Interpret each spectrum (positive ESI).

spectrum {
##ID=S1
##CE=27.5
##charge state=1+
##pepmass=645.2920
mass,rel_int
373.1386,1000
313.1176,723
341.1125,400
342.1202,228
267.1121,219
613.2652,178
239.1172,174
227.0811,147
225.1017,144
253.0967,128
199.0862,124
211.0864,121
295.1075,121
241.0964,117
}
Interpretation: Ion C35H41N4O8+, likely [M+H]+ of C35H40N4O8; structure open. (p = 0.96).
Fragment ions: m/z 613.2652 C34H37N4O7+ loss of CH4O | m/z 373.1386 C19H21N2O6+ | m/z 342.1202 C18H18N2O5+• | m/z 341.1125 C18H17N2O5+ | m/z 313.1176 C17H17N2O4+ | m/z 295.1075 C17H15N2O3+ | m/z 267.1121 C16H15N2O2+ | m/z 253.0967 C15H13N2O2+ | m/z 241.0964 C14H13N2O2+ | m/z 239.1172 C15H15N2O+ | m/z 227.0811 C13H11N2O2+ | m/z 225.1017 C14H13N2O+ | m/z 211.0864 C13H11N2O+ | m/z 199.0862 C12H11N2O+

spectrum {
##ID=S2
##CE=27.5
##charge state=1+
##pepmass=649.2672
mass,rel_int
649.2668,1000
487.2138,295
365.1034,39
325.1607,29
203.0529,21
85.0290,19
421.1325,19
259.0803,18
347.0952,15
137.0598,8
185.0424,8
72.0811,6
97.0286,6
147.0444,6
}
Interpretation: Ion C27H46NaO16+, likely [M+Na]+ of C27H46O16; structure open. (p = 0.98).
Fragment ions: m/z 649.2668 precursor | m/z 487.2138 C21H36NaO11+ loss of C6H10O5 | m/z 421.1325 C15H26NaO12+ | m/z 347.0952 C12H20NaO10+ | m/z 203.0529 C6H12NaO6+ | m/z 85.0290 C4H5O2+

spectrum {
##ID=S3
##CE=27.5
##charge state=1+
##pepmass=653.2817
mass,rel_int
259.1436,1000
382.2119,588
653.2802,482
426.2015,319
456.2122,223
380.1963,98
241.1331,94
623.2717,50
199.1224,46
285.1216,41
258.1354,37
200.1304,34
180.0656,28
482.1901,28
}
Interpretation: Ion C36H40F3N2O6+; neutral C36H39F3N2O6, RDBE 17; structure open.
Fragment ions: m/z 653.2802 precursor | m/z 623.2717 C35H38F3N2O5+ loss of CH2O | m/z 285.1216 C14H16F3N2O+ | m/z 259.1436 C15H19N2O2+ | m/z 241.1331 C15H17N2O+ | m/z 199.1224 C13H15N2+

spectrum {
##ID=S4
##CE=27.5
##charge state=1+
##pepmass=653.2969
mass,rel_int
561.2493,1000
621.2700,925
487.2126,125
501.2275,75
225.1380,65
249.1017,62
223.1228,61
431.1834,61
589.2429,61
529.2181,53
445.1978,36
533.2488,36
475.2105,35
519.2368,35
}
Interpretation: Ion C37H41N4O7+, likely [M+H]+ of C37H40N4O7; structure open. (p = 0.96).
Fragment ions: m/z 621.2700 C36H37N4O6+ loss of CH4O | m/z 589.2429 C35H33N4O5+ loss of C2H8O2 | m/z 561.2493 C34H33N4O4+ loss of C3H8O3 | m/z 249.1017 C16H13N2O+ | m/z 225.1380 C15H17N2+ | m/z 223.1228 C15H15N2+
Chance of each structure for C37H40N4O7 [M+H]+: C=Cc1c2[nH]c(c1C)C=C1N=C(C(=C(O)C(=O)OC)C3=NC(=CC4=NC(=C2)C(C)=C4CC)C(C)=C3C(=O)OC)C(CCC(=O)OC)C1C (0.14) | C=Cc1c(C)c2cc3nc(c4c5nc(cc6[nH]c(cc1[nH]2)c(C)c6CC)C(C)=C5C(=O)OC4(OC)C(=O)OC)C(CCC(=O)OC)C3C (0.08) | other (0.78)

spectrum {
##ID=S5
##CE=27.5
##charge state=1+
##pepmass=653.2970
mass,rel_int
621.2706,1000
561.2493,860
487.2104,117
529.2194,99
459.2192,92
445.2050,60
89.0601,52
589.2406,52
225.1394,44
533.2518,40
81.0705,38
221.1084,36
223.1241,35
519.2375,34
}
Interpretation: Ion C37H41N4O7+, likely [M+H]+ of C37H40N4O7; structure open. (p = 0.95).
Fragment ions: m/z 621.2706 C36H37N4O6+ loss of CH4O | m/z 561.2493 C34H33N4O4+ loss of C3H8O3 | m/z 459.2192 C30H27N4O+ loss of C7H14O6 | m/z 225.1394 C15H17N2+
Chance of each structure for C37H40N4O7 [M+H]+: C=Cc1c2[nH]c(c1C)C=C1N=C(C(=C(O)C(=O)OC)C3=NC(=CC4=NC(=C2)C(C)=C4CC)C(C)=C3C(=O)OC)C(CCC(=O)OC)C1C (0.14) | C=Cc1c(C)c2cc3nc(c4c5nc(cc6[nH]c(cc1[nH]2)c(C)c6CC)C(C)=C5C(=O)OC4(OC)C(=O)OC)C(CCC(=O)OC)C3C (0.08) | other (0.78)

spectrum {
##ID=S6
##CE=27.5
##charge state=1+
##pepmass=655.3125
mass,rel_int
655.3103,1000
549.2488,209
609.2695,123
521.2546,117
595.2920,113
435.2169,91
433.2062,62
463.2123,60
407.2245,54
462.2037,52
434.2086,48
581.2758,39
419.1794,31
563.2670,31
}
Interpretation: Ion C37H43N4O7+, likely [M+H]+ of C37H42N4O7; structure open. (p = 0.93).
Fragment ions: m/z 655.3103 precursor | m/z 609.2695 C35H37N4O6+ loss of C2H6O | m/z 595.2920 C35H39N4O5+ loss of C2H4O2 | m/z 581.2758 C34H37N4O5+ loss of C3H6O2 | m/z 563.2670 C34H35N4O4+ loss of C3H8O3 | m/z 549.2488 C33H33N4O4+ loss of C4H10O3 | m/z 462.2037 C26H28N3O5+ loss of C11H15NO2 | m/z 434.2086 C25H28N3O4+

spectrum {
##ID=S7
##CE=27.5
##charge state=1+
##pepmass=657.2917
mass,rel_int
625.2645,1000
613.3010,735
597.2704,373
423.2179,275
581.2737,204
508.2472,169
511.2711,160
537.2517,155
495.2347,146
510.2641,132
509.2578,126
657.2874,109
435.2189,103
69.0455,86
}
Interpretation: Ion C36H41N4O8+, likely [M+H]+ of C36H40N4O8; structure open. (p = 0.90).
Fragment ions: m/z 657.2874 precursor | m/z 625.2645 C35H37N4O7+ loss of CH4O | m/z 613.3010 C35H41N4O6+ loss of CO2 | m/z 597.2704 C34H37N4O6+ loss of C2H4O2 | m/z 510.2641 C33H36NO4+ loss of C3H5N3O4 | m/z 509.2578 C33H35NO4+• | m/z 495.2347 C27H33N3O6+• | m/z 435.2189 C28H27N4O+ | m/z 69.0455 C3H5N2+

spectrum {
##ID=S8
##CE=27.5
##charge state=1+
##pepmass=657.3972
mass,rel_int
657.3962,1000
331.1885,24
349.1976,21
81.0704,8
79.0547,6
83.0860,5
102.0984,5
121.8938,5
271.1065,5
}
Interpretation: Ion C36H58NaO9+, likely [M+Na]+ of C36H58O9; structure open. (p = 0.94).
Fragment ions: m/z 657.3962 precursor | m/z 349.1976 C18H30NaO5+ | m/z 331.1885 C18H28NaO4+ | m/z 83.0860 C6H11+ | m/z 81.0704 C6H9+ | m/z 79.0547 C6H7+

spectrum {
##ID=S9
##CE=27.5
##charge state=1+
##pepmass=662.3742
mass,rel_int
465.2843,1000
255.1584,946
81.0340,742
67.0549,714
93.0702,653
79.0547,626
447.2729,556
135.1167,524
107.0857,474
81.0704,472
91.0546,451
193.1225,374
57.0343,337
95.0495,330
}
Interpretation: Ion C32H56NO13+, likely [M+NH4]+ of C32H52O13; structure open. (p = 0.93).
Fragment ions: m/z 465.2843 C26H41O7+ loss of C6H15NO6 | m/z 255.1584 C14H23O4+ | m/z 193.1225 C12H17O2+ | m/z 135.1167 C10H15+ | m/z 107.0857 C8H11+ | m/z 95.0495 C6H7O+ | m/z 93.0702 C7H9+ | m/z 91.0546 C7H7+ | m/z 81.0704 C6H9+ | m/z 81.0340 C5H5O+ | m/z 79.0547 C6H7+ | m/z 67.0549 C5H7+ | m/z 57.0343 C3H5O+

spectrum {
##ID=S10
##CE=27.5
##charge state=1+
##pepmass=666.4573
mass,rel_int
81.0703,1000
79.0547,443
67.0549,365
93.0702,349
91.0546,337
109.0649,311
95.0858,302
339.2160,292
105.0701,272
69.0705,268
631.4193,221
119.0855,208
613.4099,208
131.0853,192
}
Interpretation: Ion C37H64NO9+, likely [M+NH4]+ of C37H60O9; structure open. (p = 0.70).
Fragment ions: m/z 631.4193 C37H59O8+ loss of H2O + NH3 | m/z 613.4099 C37H57O7+ loss of 2 H2O + NH3 | m/z 339.2160 C19H31O5+ | m/z 131.0853 C10H11+ | m/z 119.0855 C9H11+ | m/z 109.0649 C7H9O+ | m/z 105.0701 C8H9+ | m/z 95.0858 C7H11+ | m/z 93.0702 C7H9+ | m/z 91.0546 C7H7+ | m/z 81.0703 C6H9+ | m/z 79.0547 C6H7+ | m/z 69.0705 C5H9+ | m/z 67.0549 C5H7+

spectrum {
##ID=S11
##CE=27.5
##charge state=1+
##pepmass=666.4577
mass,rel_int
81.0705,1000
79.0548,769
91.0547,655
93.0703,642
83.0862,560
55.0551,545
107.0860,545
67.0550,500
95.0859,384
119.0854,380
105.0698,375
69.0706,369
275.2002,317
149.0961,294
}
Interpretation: Ion C37H64NO9+, likely [M+NH4]+ of C37H60O9; structure open. (p = 0.70).
Fragment ions: m/z 275.2002 C18H27O2+ | m/z 149.0961 C10H13O+ | m/z 119.0854 C9H11+ | m/z 107.0860 C8H11+ | m/z 105.0698 C8H9+ | m/z 95.0859 C7H11+ | m/z 93.0703 C7H9+ | m/z 91.0547 C7H7+ | m/z 83.0862 C6H11+ | m/z 81.0705 C6H9+ | m/z 79.0548 C6H7+ | m/z 69.0706 C5H9+ | m/z 67.0550 C5H7+ | m/z 55.0551 C4H7+

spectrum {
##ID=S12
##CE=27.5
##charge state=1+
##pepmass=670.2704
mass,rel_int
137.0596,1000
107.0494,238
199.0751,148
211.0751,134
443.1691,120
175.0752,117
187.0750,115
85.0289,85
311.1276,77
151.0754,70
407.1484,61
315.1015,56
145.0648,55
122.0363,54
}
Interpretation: Ion C31H44NO15+, likely [M+NH4]+ of C31H40O15; structure open. (p = 0.98).
Fragment ions: m/z 443.1691 C24H27O8+ | m/z 315.1015 C21H15O3+ | m/z 311.1276 C19H19O4+ | m/z 211.0751 C14H11O2+ | m/z 199.0751 C13H11O2+ | m/z 187.0750 C12H11O2+ | m/z 175.0752 C11H11O2+ | m/z 151.0754 C9H11O2+ | m/z 145.0648 C10H9O+ | m/z 137.0596 C8H9O2+ | m/z 107.0494 C7H7O+ | m/z 85.0289 C4H5O2+

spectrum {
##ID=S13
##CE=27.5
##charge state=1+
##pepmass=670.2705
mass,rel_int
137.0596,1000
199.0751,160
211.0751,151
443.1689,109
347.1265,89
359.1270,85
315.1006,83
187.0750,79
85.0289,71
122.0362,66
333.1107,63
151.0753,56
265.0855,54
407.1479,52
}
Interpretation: Ion C31H44NO15+, likely [M+NH4]+ of C31H40O15; structure open. (p = 0.98).
Fragment ions: m/z 443.1689 C24H27O8+ | m/z 359.1270 C23H19O4+ | m/z 315.1006 C21H15O3+ | m/z 265.0855 C17H13O3+ | m/z 211.0751 C14H11O2+ | m/z 199.0751 C13H11O2+ | m/z 187.0750 C12H11O2+ | m/z 151.0753 C9H11O2+ | m/z 137.0596 C8H9O2+ | m/z 85.0289 C4H5O2+

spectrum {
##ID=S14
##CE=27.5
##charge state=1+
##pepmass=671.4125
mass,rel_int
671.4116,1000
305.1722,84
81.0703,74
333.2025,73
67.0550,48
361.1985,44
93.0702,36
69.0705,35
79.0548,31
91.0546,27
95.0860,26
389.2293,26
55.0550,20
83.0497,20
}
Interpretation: Ion C37H60NaO9+, likely [M+Na]+ of C37H60O9; structure open. (p = 0.91).
Fragment ions: m/z 671.4116 precursor | m/z 389.2293 C21H34NaO5+ | m/z 361.1985 C19H30NaO5+ | m/z 333.2025 C18H30NaO4+ | m/z 305.1722 C16H26NaO4+ | m/z 95.0860 C7H11+ | m/z 93.0702 C7H9+ | m/z 91.0546 C7H7+ | m/z 83.0497 C5H7O+ | m/z 81.0703 C6H9+ | m/z 79.0548 C6H7+ | m/z 69.0705 C5H9+ | m/z 67.0550 C5H7+ | m/z 55.0550 C4H7+

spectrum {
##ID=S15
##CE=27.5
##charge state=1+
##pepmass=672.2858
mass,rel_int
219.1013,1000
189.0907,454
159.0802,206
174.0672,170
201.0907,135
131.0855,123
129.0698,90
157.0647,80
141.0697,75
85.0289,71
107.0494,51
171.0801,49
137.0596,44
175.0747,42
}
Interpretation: Ion C31H46NO15+, likely [M+NH4]+ of C31H42O15; structure open. Likely class: Lignan glycosides. (p = 0.98).
Fragment ions: m/z 219.1013 C13H15O3+ | m/z 201.0907 C13H13O2+ | m/z 189.0907 C12H13O2+ | m/z 175.0747 C11H11O2+ | m/z 174.0672 C11H10O2+• | m/z 171.0801 C12H11O+ | m/z 159.0802 C11H11O+ | m/z 157.0647 C11H9O+ | m/z 141.0697 C11H9+ | m/z 137.0596 C8H9O2+ | m/z 131.0855 C10H11+ | m/z 129.0698 C10H9+ | m/z 107.0494 C7H7O+ | m/z 85.0289 C4H5O2+
Chance of each structure for C31H42O15 [M+NH4]+: COc1cc(C2c3cc(O)c(OC)cc3CC(CO)C2COC2OC(CO)C(O)C(O)C2OC2OCC(O)(CO)C2O)ccc1O (0.06) | COc1cc(C2c3cc(O)c(OC)cc3CC(CO)C2COC2OC(COC3OCC(O)(CO)C3O)C(O)C(O)C2O)ccc1O (in silico) (0.05) | other (0.89)

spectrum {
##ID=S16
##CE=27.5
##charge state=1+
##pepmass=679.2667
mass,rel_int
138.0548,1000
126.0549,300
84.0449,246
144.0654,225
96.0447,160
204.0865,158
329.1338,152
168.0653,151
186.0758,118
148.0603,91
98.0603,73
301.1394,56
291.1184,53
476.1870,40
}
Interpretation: [M+H]+ of (NAG)(anNAM)-Ae (C27H42N4O16); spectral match. CC(=O)NC1C(OC2C3COC(O3)C(NC(C)=O)C2OC(C)C(=O)NC(C)C(=O)NC(CCC(=O)O)C(=O)O)OC(CO)C(O)C1O.
Fragment ions: m/z 301.1394 C13H21N2O6+ | m/z 291.1184 C11H19N2O7+ (piece *OC(C)C(=O)NC(C)C(=O)NC(CCC(=O)O)C(=O)O) | m/z 204.0865 C8H14NO5+ HexNAc oxonium | m/z 186.0758 C8H12NO4+ | m/z 168.0653 C8H10NO3+ | m/z 148.0603 C5H10NO4+ (piece *NC(CCC(=O)O)C(=O)O) | m/z 144.0654 C6H10NO3+ | m/z 138.0548 C7H8NO2+ | m/z 126.0549 C6H8NO2+ | m/z 98.0603 C5H8NO+ | m/z 96.0447 C5H6NO+ | m/z 84.0449 C4H6NO+

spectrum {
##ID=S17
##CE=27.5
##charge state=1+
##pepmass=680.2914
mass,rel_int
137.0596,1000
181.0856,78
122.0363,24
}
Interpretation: Composition C33H46NO14+; not identified further. (p = 0.93).
Fragment ions: m/z 181.0856 C10H13O3+ | m/z 137.0596 C8H9O2+

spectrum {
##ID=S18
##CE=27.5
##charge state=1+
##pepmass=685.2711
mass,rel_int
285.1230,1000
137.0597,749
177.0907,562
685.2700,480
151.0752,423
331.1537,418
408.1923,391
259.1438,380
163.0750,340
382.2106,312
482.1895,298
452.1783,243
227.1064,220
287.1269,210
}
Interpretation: Formula only (level 4): C36H39F3N2O8, [M+H]+.
Fragment ions: m/z 685.2700 precursor | m/z 408.1923 C26H25F3N+ | m/z 331.1537 C19H23O5+ | m/z 285.1230 C16H17N2O3+ | m/z 259.1438 C15H19N2O2+ | m/z 227.1064 C15H15O2+ | m/z 177.0907 C11H13O2+ | m/z 163.0750 C10H11O2+ | m/z 151.0752 C9H11O2+ | m/z 137.0597 C8H9O2+

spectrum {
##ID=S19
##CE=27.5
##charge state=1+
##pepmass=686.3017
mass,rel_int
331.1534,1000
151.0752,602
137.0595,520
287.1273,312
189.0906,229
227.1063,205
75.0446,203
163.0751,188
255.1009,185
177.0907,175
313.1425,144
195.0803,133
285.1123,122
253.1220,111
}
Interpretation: Ion C32H48NO15+, likely [M+NH4]+ of C32H44O15; structure open. (p = 0.91).
Fragment ions: m/z 331.1534 C19H23O5+ | m/z 313.1425 C19H21O4+ | m/z 287.1273 C17H19O4+ | m/z 285.1123 C17H17O4+ | m/z 255.1009 C16H15O3+ | m/z 253.1220 C17H17O2+ | m/z 227.1063 C15H15O2+ | m/z 195.0803 C14H11O+ | m/z 189.0906 C12H13O2+ | m/z 177.0907 C11H13O2+ | m/z 163.0751 C10H11O2+ | m/z 151.0752 C9H11O2+ | m/z 137.0595 C8H9O2+ | m/z 75.0446 C3H7O2+
Chance of each structure for C32H44O15 [M+NH4]+: COc1cc(C2Oc3c(OC)cc(CCCO)cc3C2COC2OC(COC3OC(C)C(O)C(O)C3O)C(O)C(O)C2O)ccc1O (0.11) | COc1cc(C2Oc3c(OC)cc(CCCOC4OC(CO)C(O)C(O)C4O)cc3C2COC2OC(C)C(O)C(O)C2O)ccc1O (0.05) | COc1cc(C2Oc3c(OC)cc(CCCO)cc3C2COC2OC(CO)C(O)C(O)C2O)ccc1OC1OC(C)C(O)C(O)C1O (in silico) (0.05) | other (0.79)

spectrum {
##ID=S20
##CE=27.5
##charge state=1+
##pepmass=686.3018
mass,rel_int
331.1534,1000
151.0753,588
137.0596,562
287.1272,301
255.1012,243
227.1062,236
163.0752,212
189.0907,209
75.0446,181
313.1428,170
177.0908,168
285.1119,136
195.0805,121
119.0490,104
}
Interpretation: Ion C32H48NO15+, likely [M+NH4]+ of C32H44O15; structure open. (p = 0.90).
Fragment ions: m/z 331.1534 C19H23O5+ | m/z 313.1428 C19H21O4+ | m/z 287.1272 C17H19O4+ | m/z 285.1119 C17H17O4+ | m/z 255.1012 C16H15O3+ | m/z 227.1062 C15H15O2+ | m/z 195.0805 C14H11O+ | m/z 189.0907 C12H13O2+ | m/z 177.0908 C11H13O2+ | m/z 163.0752 C10H11O2+ | m/z 151.0753 C9H11O2+ | m/z 137.0596 C8H9O2+ | m/z 119.0490 C8H7O+ | m/z 75.0446 C3H7O2+
Chance of each structure for C32H44O15 [M+NH4]+: COc1cc(C2Oc3c(OC)cc(CCCO)cc3C2COC2OC(COC3OC(C)C(O)C(O)C3O)C(O)C(O)C2O)ccc1O (0.11) | COc1cc(C2Oc3c(OC)cc(CCCOC4OC(CO)C(O)C(O)C4O)cc3C2COC2OC(C)C(O)C(O)C2O)ccc1O (0.05) | COc1cc(C2Oc3c(OC)cc(CCCO)cc3C2COC2OC(CO)C(O)C(O)C2O)ccc1OC1OC(C)C(O)C(O)C1O (in silico) (0.05) | other (0.79)

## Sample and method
Organism listed for the study: Cycas revoluta
Instrument: Q Exactive
Dataset: Reference metabolome of Cycas revoluta, several tissues, redundant spectra removed
